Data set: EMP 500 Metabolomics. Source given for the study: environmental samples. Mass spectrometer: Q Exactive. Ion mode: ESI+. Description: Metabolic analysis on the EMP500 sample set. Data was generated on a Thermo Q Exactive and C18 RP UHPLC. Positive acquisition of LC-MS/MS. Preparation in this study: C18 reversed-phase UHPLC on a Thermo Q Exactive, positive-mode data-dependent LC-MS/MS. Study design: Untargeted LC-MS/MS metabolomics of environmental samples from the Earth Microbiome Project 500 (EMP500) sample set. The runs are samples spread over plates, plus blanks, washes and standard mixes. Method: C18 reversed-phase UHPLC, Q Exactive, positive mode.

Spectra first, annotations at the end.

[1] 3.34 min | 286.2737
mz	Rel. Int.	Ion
286.2738	100	precursor
269.1895	15
233.2264	13	C17H29+ (loss of 2 H2O + NH3)
173.1327	16
159.1170	16
149.1327	20	C11H17+ (loss of C6H19NO2)
147.1170	20
145.1013	16
135.1169	26
133.1013	21
123.1170	15	C9H15+ (loss of C8H21NO2)
121.1013	34
121.0649	22
119.0857	14	C9H11+ (loss of C8H25NO2)
109.1013	31	C8H13+ (loss of C9H23NO2)
107.0856	25	C8H11+ (loss of C9H25NO2)
105.0700	13	C8H9+ (loss of C9H27NO2)
102.0551	24
97.1013	19	C7H13+ (loss of C10H23NO2)
95.0856	39	C7H11+ (loss of C10H25NO2)
93.0700	20	C7H9+ (loss of C10H27NO2)
85.0650	13	C5H9O+
83.0857	20	C6H11+
81.0701	34	C6H9+
71.0859	15	C5H11+
69.0702	22	C5H9+
67.0546	19	C5H7+
57.0704	18	C4H9+
[2] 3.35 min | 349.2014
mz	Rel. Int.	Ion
349.1991	91	precursor
331.1899	66	C20H27O4+ (loss of H2O)
317.1751	32	C19H25O4+ (loss of CH4O)
313.1779	33
303.1943	69	C19H27O3+ (loss of CH2O2)
285.1845	100	C19H25O2+ (loss of CH2O2 + H2O)
271.1696	25	C18H23O2+ (loss of C2H6O3)
267.1730	32	C19H23O+ (loss of CH6O4)
262.1523	26
261.1485	75	C16H21O3+ (loss of C4H8O2)
257.1887	36	C18H25O+ (loss of C2H4O4)
215.1436	28	C15H19O+ (loss of C5H10O4)
187.1484	24	C14H19+ (loss of C6H10O5)
167.1069	31	C10H15O2+ (loss of C10H14O3)
163.0755	29	C10H11O2+ (loss of C10H18O3)
159.1171	27
149.0964	21	C10H13O+
147.1171	21
145.1013	25
133.1013	29
121.1013	45
119.0857	30	C9H11+
109.1013	35	C8H13+
107.0857	34	C8H11+
105.0700	23	C8H9+
95.0856	36	C7H11+
93.0700	27	C7H9+
81.0701	31	C6H9+
[3] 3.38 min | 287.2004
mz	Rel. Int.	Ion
287.2012	100	precursor
269.1907	32	C19H25O+ (loss of H2O)
269.1547	14
241.1961	23	C18H25+ (loss of CH2O2)
241.1595	20	C17H21O+ (loss of C2H6O)
227.1435	15	C16H19O+ (loss of C3H8O)
213.1278	17	C15H17O+ (loss of C4H10O)
185.1327	17	C14H17+ (loss of C5H10O2)
173.1327	15	C13H17+ (loss of C6H10O2)
171.1169	14	C13H15+ (loss of C6H12O2)
159.1171	17
157.1014	14	C12H13+ (loss of C7H14O2)
147.1169	18
145.1013	21
135.1169	17
133.1013	24
131.0857	17	C10H11+ (loss of C9H16O2)
121.1012	17
119.0857	21	C9H11+ (loss of C10H16O2)
109.1013	38	C8H13+ (loss of C11H14O2)
107.0856	23	C8H11+ (loss of C11H16O2)
105.0700	15	C8H9+ (loss of C11H18O2)
102.0550	20
95.0856	33	C7H11+ (loss of C12H16O2)
93.0700	18	C7H9+ (loss of C12H18O2)
85.0649	20	C5H9O+
81.0701	28	C6H9+
69.0702	14	C5H9+
[4] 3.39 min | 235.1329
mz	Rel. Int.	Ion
235.1330	2	precursor
218.1263	2
217.1584	3
217.1227	41	C14H17O2+ (loss of H2O)
189.1275	6	C13H17O+ (loss of CH2O2)
176.1153	4
175.1120	100	C12H15O+ (loss of C2H4O2)
175.0766	9
171.1170	15	C13H15+ (loss of CH2O2 + H2O)
161.1326	2
147.0805	4	C10H11O+ (loss of C4H8O2)
143.0857	2
133.1013	3
131.0857	42	C10H11+ (loss of C4H8O3)
129.0699	13	C10H9+ (loss of C4H10O3)
121.1013	2
119.0857	3
107.0856	3
105.0700	2
95.0856	2
81.0701	2
[5] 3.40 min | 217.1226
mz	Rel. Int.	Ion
217.1227	41	precursor
199.1483	6
199.1120	4	C14H15O+ (loss of H2O)
189.1276	11	C13H17O+ (loss of CO)
176.1155	4
175.1120	96	C12H15O+ (loss of C2H2O)
175.0761	15	C11H11O2+ (loss of C3H6)
173.1325	4
171.1170	33	C13H15+ (loss of CH2O2)
161.0963	8	C11H13O+ (loss of C3H4O)
159.1172	4
157.1014	8	C12H13+ (loss of C2H4O2)
147.0806	13	C10H11O+ (loss of C4H6O)
143.0858	9	C11H11+ (loss of C3H6O2)
133.1012	5
133.0652	3
132.0892	3
131.0857	100	C10H11+ (loss of C4H6O2)
129.0700	37	C10H9+ (loss of C4H8O2)
121.1014	4
119.0854	4	C9H11+ (loss of C5H6O2)
117.0701	3
107.0857	3
105.0701	5	C8H9+ (loss of C6H8O2)
95.0856	3
91.0543	5	C7H7+ (loss of C7H10O2)
81.0701	4
57.0704	3
[6] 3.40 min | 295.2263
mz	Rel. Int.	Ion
295.2257	31	precursor
277.2161	100	C18H29O2+ (loss of H2O)
277.1802	39
259.2057	27	C18H27O+ (loss of 2 H2O)
259.1695	36
151.1121	25	C10H15O+ (loss of C8H16O2)
149.1327	25	C11H17+ (loss of C7H14O3)
147.1171	29
147.0442	35
145.1016	25
135.1170	40
133.1014	37
125.0963	28	C8H13O+ (loss of C10H18O2)
121.1014	46
119.0857	33	C9H11+ (loss of C9H20O3)
109.1014	49	C8H13+ (loss of C10H18O3)
107.0857	59	C8H11+ (loss of C10H20O3)
105.0700	32	C8H9+ (loss of C10H22O3)
99.0805	39	C6H11O+ (loss of C12H20O2)
97.1013	26	C7H13+ (loss of C11H18O3)
95.0857	62	C7H11+
93.0700	57	C7H9+
83.0857	38	C6H11+
81.0701	74	C6H9+
79.0545	28	C6H7+
71.0859	42	C5H11+
69.0702	30	C5H9+
67.0546	64	C5H7+
[7] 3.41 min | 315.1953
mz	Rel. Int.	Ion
315.1954	31	precursor
297.1844	7	C20H25O2+ (loss of H2O)
269.1898	20	C19H25O+ (loss of CH2O2)
251.1794	4	C19H23+ (loss of CH2O2 + H2O)
227.1434	8	C16H19O+ (loss of C4H8O2)
213.1277	6	C15H17O+ (loss of C5H10O2)
209.1331	2	C16H17+ (loss of C4H10O3)
199.1120	3	C14H15O+ (loss of C6H12O2)
195.1170	2	C15H15+ (loss of C5H12O3)
187.1120	9	C13H15O+ (loss of C7H12O2)
185.1324	2	C14H17+ (loss of C6H10O3)
175.1118	3	C12H15O+ (loss of C8H12O2)
173.0963	3	C12H13O+ (loss of C8H14O2)
171.0806	5
163.1119	12	C11H15O+ (loss of C9H12O2)
161.0963	4	C11H13O+ (loss of C9H14O2)
149.0963	7	C10H13O+ (loss of C10H14O2)
148.0841	3
147.0806	100	C10H11O+ (loss of C10H16O2)
135.1170	3
133.1013	5
131.0857	3	C10H11+ (loss of C10H16O3)
121.1013	2
119.0856	2	C9H11+ (loss of C11H16O3)
109.1013	6	C8H13+
107.0856	4	C8H11+
95.0856	4	C7H11+
81.0701	3	C6H9+
[8] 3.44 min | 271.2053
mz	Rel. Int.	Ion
271.2056	100	precursor
253.1956	30	C19H25+ (loss of H2O)
252.2044	16
225.1639	49	C17H21+ (loss of C2H6O)
213.1643	19	C16H21+ (loss of C3H6O)
211.1486	17	C16H19+ (loss of C3H8O)
197.1328	25	C15H17+ (loss of C4H10O)
183.1171	20	C14H15+ (loss of C5H12O)
171.1169	19	C13H15+ (loss of C6H12O)
159.1170	18
157.1015	17	C12H13+ (loss of C7H14O)
147.1170	20
145.1014	21
133.1013	31
131.0857	19	C10H11+ (loss of C9H16O)
121.1013	23
119.0857	19	C9H11+ (loss of C10H16O)
109.1013	34	C8H13+ (loss of C11H14O)
107.0856	22	C8H11+ (loss of C11H16O)
105.0700	14	C8H9+ (loss of C11H18O)
97.1013	17	C7H13+ (loss of C12H14O)
95.0856	37	C7H11+ (loss of C12H16O)
93.0700	18	C7H9+ (loss of C12H18O)
85.0650	19	C5H9O+ (loss of C14H18)
83.0856	20	C6H11+ (loss of C13H16O)
81.0701	33	C6H9+ (loss of C13H18O)
69.0703	23	C5H9+
67.0546	14	C5H7+
[9] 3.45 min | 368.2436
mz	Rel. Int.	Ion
351.2176	17	C20H31O5+ (loss of NH3)
334.2088	7
333.2061	74	C20H29O4+ (loss of H2O + NH3)
315.1953	12	C20H27O3+ (loss of 2 H2O + NH3)
305.2104	25	C19H29O3+ (loss of CH5NO2)
289.2156	12	C19H29O2+ (loss of CH5NO3)
288.2033	10
287.2003	100	C19H27O2+ (loss of CH7NO3)
269.1897	14	C19H25O+ (loss of CH9NO4)
243.2110	22	C18H27+ (loss of C2H7NO5)
241.1954	9	C18H25+ (loss of C2H9NO5)
173.1326	7	C13H17+ (loss of C7H17NO5)
167.1069	75	C10H15O2+
159.1170	12
149.0963	12	C10H13O+
147.1170	8
145.1013	10
139.1118	12	C9H15O+
135.1169	9
133.1012	11
121.1012	15
119.0857	14
109.1013	11	C8H13+
107.0856	34	C8H11+
105.0700	7	C8H9+
95.0856	14	C7H11+
93.0699	11	C7H9+
81.0701	10
[10] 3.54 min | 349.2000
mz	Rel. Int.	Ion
349.2008	98	precursor
331.1918	74	C20H27O4+ (loss of H2O)
313.1796	49	C20H25O3+ (loss of 2 H2O)
303.1953	71	C19H27O3+ (loss of CH2O2)
285.1847	100	C19H25O2+ (loss of CH2O2 + H2O)
269.1899	50	C19H25O+ (loss of CH4O4)
267.1745	38	C19H23O+ (loss of CH6O4)
257.1902	38	C18H25O+ (loss of C2H4O4)
239.1798	24	C18H23+ (loss of C2H6O5)
167.1069	36	C10H15O2+ (loss of C10H14O3)
163.0757	23	C10H11O2+ (loss of C10H18O3)
159.1170	34
149.0964	28	C10H13O+
147.1170	26
145.1013	28
135.0806	22	C9H11O+
133.1013	37
131.0856	27	C10H11+
123.1168	32	C9H15+
121.1013	39
119.0857	35	C9H11+
109.1013	48	C8H13+
107.0856	65	C8H11+
105.0700	25	C8H9+
95.0856	47	C7H11+
93.0700	33	C7H9+
81.0701	45	C6H9+
69.0702	22	C5H9+
[11] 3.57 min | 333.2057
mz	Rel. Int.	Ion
333.2056	93	precursor
315.1955	68	C20H27O3+ (loss of H2O)
297.1837	27	C20H25O2+ (loss of 2 H2O)
287.1998	81	C19H27O2+ (loss of CH2O2)
279.2319	18
269.1898	100	C19H25O+ (loss of CH2O2 + H2O)
251.1797	23	C19H23+ (loss of CH6O4)
241.1954	28	C18H25+ (loss of C2H4O4)
227.1795	22	C17H23+ (loss of C3H6O4)
167.1069	32	C10H15O2+ (loss of C10H14O2)
165.0913	18	C10H13O2+ (loss of C10H16O2)
159.1171	26
153.0912	22	C9H13O2+ (loss of C11H16O2)
149.0962	25	C10H13O+ (loss of C10H16O3)
147.1169	21
145.1013	24
135.1168	18
133.1013	25
123.1169	24	C9H15+
121.1013	37
119.0857	24	C9H11+
109.1013	46	C8H13+
107.0856	50	C8H11+
105.0699	18	C8H9+
95.0856	49	C7H11+
93.0700	28	C7H9+
81.0701	43	C6H9+
67.0546	20	C5H7+
[12] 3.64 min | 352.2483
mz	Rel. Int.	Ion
352.2516	7	precursor
335.2218	7	C20H31O4+ (loss of NH3)
317.2109	21	C20H29O3+ (loss of H2O + NH3)
299.2001	22	C20H27O2+ (loss of 2 H2O + NH3)
289.2157	15	C19H29O2+ (loss of CH5NO2)
281.1896	5	C20H25O+ (loss of H9NO3)
272.2090	7
271.2056	100	C19H27O+ (loss of CH7NO3)
253.1951	25	C19H25+ (loss of CH9NO4)
243.2109	8	C18H27+ (loss of C2H7NO4)
211.1484	5
197.1330	6
167.1069	23	C10H15O2+ (loss of C10H19NO2)
159.1171	7
151.1119	29	C10H15O+
149.0963	7	C10H13O+
147.1170	9
145.1013	5
133.1013	18
123.1169	5	C9H15+
121.1012	8
119.0857	6	C9H11+
109.1013	11	C8H13+
107.0856	15	C8H11+
105.0700	5	C8H9+
95.0856	12	C7H11+
93.0699	6	C7H9+
81.0700	9	C6H9+
[13] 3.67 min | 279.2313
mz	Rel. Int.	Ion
279.2317	64	precursor
261.2210	28	C18H29O+ (loss of H2O)
261.1850	60
243.1745	37
225.1641	18
215.1801	24
173.1326	19
163.1119	35	C11H15O+ (loss of C7H16O)
159.1170	21
147.1170	25
145.1013	28
135.1170	32
133.1014	33
123.1169	26	C9H15+ (loss of C9H16O2)
123.0806	23	C8H11O+ (loss of C10H20O)
121.1013	48
119.0857	27	C9H11+ (loss of C9H20O2)
109.1013	63	C8H13+ (loss of C10H18O2)
107.0856	40	C8H11+ (loss of C10H20O2)
105.0700	27	C8H9+ (loss of C10H22O2)
99.0441	20
95.0856	100	C7H11+ (loss of C11H20O2)
93.0700	45	C7H9+ (loss of C11H22O2)
81.0701	91	C6H9+ (loss of C12H22O2)
79.0545	17	C6H7+
69.0702	28	C5H9+
67.0546	49	C5H7+
57.0704	26
[14] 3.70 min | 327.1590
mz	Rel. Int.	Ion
327.1592	45	precursor
300.1672	8
299.1639	100	C19H23O3+ (loss of CO)
284.1405	2
283.1691	16	C19H23O2+ (loss of CO2)
282.1568	5
281.1535	59	C19H21O2+ (loss of CH2O2)
267.1376	3
266.1302	3
253.1586	2
241.1226	6	C16H17O2+ (loss of C4H6O2)
240.1130	4
239.1069	27	C16H15O2+ (loss of C4H8O2)
238.0991	9
211.1120	7	C15H15O+ (loss of C5H8O3)
98.9843	11
[15] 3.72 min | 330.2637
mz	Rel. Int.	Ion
313.1795	13
295.2267	14	C18H31O3+ (loss of H2O + NH3)
285.1844	31
277.2162	65	C18H29O2+ (loss of 2 H2O + NH3)
269.1900	13
267.1742	15
203.1071	13
189.1124	100	C9H17O4+ (loss of C9H19N)
171.1018	21	C9H15O3+ (loss of C9H21NO)
163.0756	44	C10H11O2+ (loss of C8H25NO2)
151.1120	13	C10H15O+ (loss of C8H21NO3)
135.1170	12
133.1013	13
125.0963	79	C8H13O+
121.1014	14
119.0857	11	C9H11+
109.1013	19	C8H13+
107.0856	32	C8H11+
99.0806	16	C6H11O+
97.1013	55	C7H13+
95.0856	21	C7H11+
93.0700	17	C7H9+
83.0857	25	C6H11+
81.0701	23	C6H9+
71.0859	13	C5H11+
69.0703	11	C5H9+
67.0546	17	C5H7+
55.0548	11	C4H7+
[16] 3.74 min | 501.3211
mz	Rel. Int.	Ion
185.1327	34	C14H17+
173.1326	54	C13H17+
171.1168	42	C13H15+
163.1119	34	C11H15O+
161.1327	39	C12H17+
159.1171	52
151.1121	34	C10H15O+
149.1328	34	C11H17+
149.0964	62	C10H13O+
147.1171	63
145.1014	53
135.1169	69
135.0808	32	C9H11O+
133.1013	98
131.0856	46	C10H11+
125.0964	35	C8H13O+
123.1169	49	C9H15+
121.1013	88
121.0650	32	C8H9O+
119.0857	65	C9H11+
109.1013	100	C8H13+
109.0649	36	C7H9O+
107.0857	91	C8H11+
105.0699	52	C8H9+
95.0857	94	C7H11+
93.0701	69	C7H9+
81.0702	71	C6H9+
69.0702	36	C5H9+
[17] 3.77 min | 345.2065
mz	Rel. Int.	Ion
345.2068	23	precursor
285.1847	11	C19H25O2+ (loss of C2H4O2)
267.1741	4
229.1225	3
227.1433	8	C16H19O+ (loss of C5H10O3)
215.1070	5	C14H15O2+ (loss of C7H14O2)
204.1103	5
203.1068	100	C13H15O2+ (loss of C8H14O2)
171.0806	9	C12H11O+ (loss of C9H18O3)
157.1014	3
59.0496	5	C3H7O+
[18] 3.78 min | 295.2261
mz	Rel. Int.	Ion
295.2266	22	precursor
277.2159	64	C18H29O2+ (loss of H2O)
259.2059	24	C18H27O+ (loss of 2 H2O)
163.1119	19	C11H15O+ (loss of C7H16O2)
161.1328	21	C12H17+ (loss of C6H14O3)
151.1119	29	C10H15O+ (loss of C8H16O2)
149.1328	26	C11H17+ (loss of C7H14O3)
147.1171	21
145.1014	19
135.1169	40
133.1013	26
125.0963	29	C8H13O+ (loss of C10H18O2)
121.1013	38
119.0857	25	C9H11+ (loss of C9H20O3)
109.1013	100	C8H13+ (loss of C10H18O3)
107.0856	35	C8H11+ (loss of C10H20O3)
105.0700	19	C8H9+ (loss of C10H22O3)
99.0805	31	C6H11O+ (loss of C12H20O2)
97.1013	23	C7H13+ (loss of C11H18O3)
95.0856	54	C7H11+
93.0700	43	C7H9+
83.0857	25	C6H11+
81.0701	60	C6H9+
79.0545	24	C6H7+
71.0859	34	C5H11+
69.0702	27	C5H9+
67.0546	55	C5H7+
55.0548	18	C4H7+
[19] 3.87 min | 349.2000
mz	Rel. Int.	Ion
349.2007	63	precursor
331.1907	91	C20H27O4+ (loss of H2O)
313.1797	73	C20H25O3+ (loss of 2 H2O)
303.1963	54	C19H27O3+ (loss of CH2O2)
289.1800	43	C18H25O3+ (loss of C2H4O2)
287.2004	28	C19H27O2+ (loss of CH2O3)
285.1854	100	C19H25O2+ (loss of CH2O2 + H2O)
269.1897	33	C19H25O+ (loss of CH4O4)
267.1743	52	C19H23O+ (loss of CH6O4)
257.1902	38	C18H25O+ (loss of C2H4O4)
243.1747	34	C17H23O+ (loss of C3H6O4)
239.1797	26	C18H23+ (loss of C2H6O5)
225.1640	29	C17H21+ (loss of C3H8O5)
159.1172	36
157.1015	35	C12H13+ (loss of C8H16O5)
149.0964	39	C10H13O+
147.1169	27
145.1012	32
135.1168	31
133.1014	43
121.1013	47
119.0857	41	C9H11+
109.1013	52	C8H13+
107.0856	56	C8H11+
105.0699	33	C8H9+
95.0856	65	C7H11+
93.0700	33	C7H9+
81.0701	52	C6H9+
[20] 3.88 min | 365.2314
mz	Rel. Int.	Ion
365.2313	44	precursor
347.2230	22	C21H31O4+ (loss of H2O)
303.2324	11	C20H31O2+ (loss of CH2O3)
301.2166	29	C20H29O2+ (loss of CH2O2 + H2O)
301.1801	11	C19H25O3+ (loss of C2H8O2)
287.2004	76	C19H27O2+ (loss of C2H6O3)
243.2109	72	C18H27+ (loss of C3H6O5)
241.1952	18	C18H25+ (loss of C3H8O5)
181.1226	100	C11H17O2+ (loss of C10H16O3)
173.1328	11	C13H17+ (loss of C8H16O5)
167.1070	37	C10H15O2+ (loss of C11H18O3)
159.1170	19
149.0964	34	C10H13O+
147.1170	13
145.1013	11
137.0960	10	C9H13O+
135.1169	17
133.1014	17
131.0856	11	C10H11+
121.1014	38
119.0857	16	C9H11+
109.1013	21	C8H13+
107.0856	73	C8H11+
105.0700	12	C8H9+
95.0857	25	C7H11+
93.0700	18	C7H9+
81.0701	19	C6H9+
69.0702	11	C5H9+
[21] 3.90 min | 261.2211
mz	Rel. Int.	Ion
261.2212	92	precursor
243.2110	100	C18H27+ (loss of H2O)
243.1743	37
215.1798	56	C16H23+ (loss of C2H6O)
215.1446	18
201.1640	43	C15H21+ (loss of C3H8O)
201.1276	21
197.1326	19
187.1482	26	C14H19+ (loss of C4H10O)
183.1171	19
173.1328	36	C13H17+ (loss of C5H12O)
161.1327	39	C12H17+ (loss of C6H12O)
159.1172	47
149.1327	71	C11H17+ (loss of C7H12O)
147.1170	63
145.1014	45
135.1170	33
133.1013	54
131.0858	21	C10H11+ (loss of C8H18O)
123.1169	21	C9H15+ (loss of C9H14O)
121.1013	53
119.0858	46	C9H11+ (loss of C9H18O)
109.1013	54	C8H13+ (loss of C10H16O)
107.0856	63	C8H11+ (loss of C10H18O)
105.0700	49	C8H9+ (loss of C10H20O)
95.0856	79	C7H11+ (loss of C11H18O)
93.0700	50	C7H9+ (loss of C11H20O)
81.0701	70	C6H9+ (loss of C12H20O)
[22] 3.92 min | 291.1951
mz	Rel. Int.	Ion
291.1955	100	precursor
273.2207	26
273.1850	39	C18H25O2+ (loss of H2O)
245.2269	41
245.1902	30	C17H25O+ (loss of CH2O2)
231.1747	28	C16H23O+ (loss of C2H4O2)
227.1796	23
175.1481	16	C13H19+ (loss of C5H8O3)
163.1485	16	C12H19+ (loss of C6H8O3)
163.1119	17	C11H15O+ (loss of C7H12O2)
161.1329	19	C12H17+ (loss of C6H10O3)
159.1171	16
149.1327	43	C11H17+ (loss of C7H10O3)
147.1170	24
145.1014	19
135.1170	42
133.1013	24
123.1169	25	C9H15+ (loss of C9H12O3)
123.0806	25	C8H11O+ (loss of C10H16O2)
121.1013	60
119.0857	23	C9H11+ (loss of C9H16O3)
109.1013	47	C8H13+ (loss of C10H14O3)
107.0857	40	C8H11+ (loss of C10H16O3)
105.0700	21	C8H9+ (loss of C10H18O3)
95.0857	52	C7H11+ (loss of C11H16O3)
93.0700	33	C7H9+ (loss of C11H18O3)
81.0701	43	C6H9+
69.0702	19

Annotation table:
1 (286.2737): The ion is C17H36NO2+.
2 (349.2014): The ion is C20H29O5+.
3 (287.2004): The ion is C19H27O2+.
4 (235.1329): C14H19O3+; most likely C14H18O3 as [M+H]+. No structure assigned.
5 (217.1226): The ion is C14H17O2+.
6 (295.2263): The ion is C18H31O3+.
7 (315.1953): Level 3: related to the [M+H-H2O]+ ion of 7-hydroxy-1,4a-dimethyl-9-oxo-7-propan-2-yl-2,3,4,4b,5,6,10,10a-octahydrophenanthrene-1-carboxylic acid, CC(C)C1(O)C=C2C(=O)CC3C(C)(C(=O)O)CCCC3(C)C2CC1, with -H2 (-2.0157 Da). Ion formula C20H27O3+. The scaffold is a hypothesis.
8 (271.2053): The ion is C19H27O+.
9 (368.2436): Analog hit: 9-hydroxy-7-(2-hydroxypropan-2-yl)-1,4a-dimethyl-2,3,4,9,10,10a-hexahydrophenanthrene-1-carboxylic acid | CC(C)(O)c1ccc2c(c1)C(O)CC1C(C)(C(=O)O)CCCC21C | [M+NH4]+ | delta +18.0106 | +H2O. Ion formula C20H34NO5+. The scaffold is a hypothesis.
10 (349.2000): C20H29O5+; most likely C20H28O5 as [M+H]+. No structure assigned.
11 (333.2057): The ion is C20H29O4+.
12 (352.2483): C20H34NO4+; most likely C20H30O4 as [M+NH4]+. No structure assigned.
13 (279.2313): C18H30O2, [M+H]+: FA 18:3 or an isomer (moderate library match). The chain is known only by its carbons and double bonds.
14 (327.1590): The ion is C20H23O4+.
15 (330.2637): C18H36NO4+; most likely C18H32O4 as [M+NH4]+. No structure assigned.
16 (501.3211): The ion is C30H45O6+.
17 (345.2065): The ion is C21H29O4+.
18 (295.2261): The ion is C18H31O3+.
19 (349.2000): C20H29O5+; most likely C20H28O5 as [M+H]+. No structure assigned.
20 (365.2314): C21H33O5+; most likely C21H32O5 as [M+H]+. No structure assigned.
21 (261.2211): The ion is C18H29O+.
22 (291.1951): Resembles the [M+H-H2O]+ spectrum of FA 18:3;O (m/z 277.2162); the precursor differs by +O -H2. That gives C18H27O3+. The scaffold is a hypothesis.
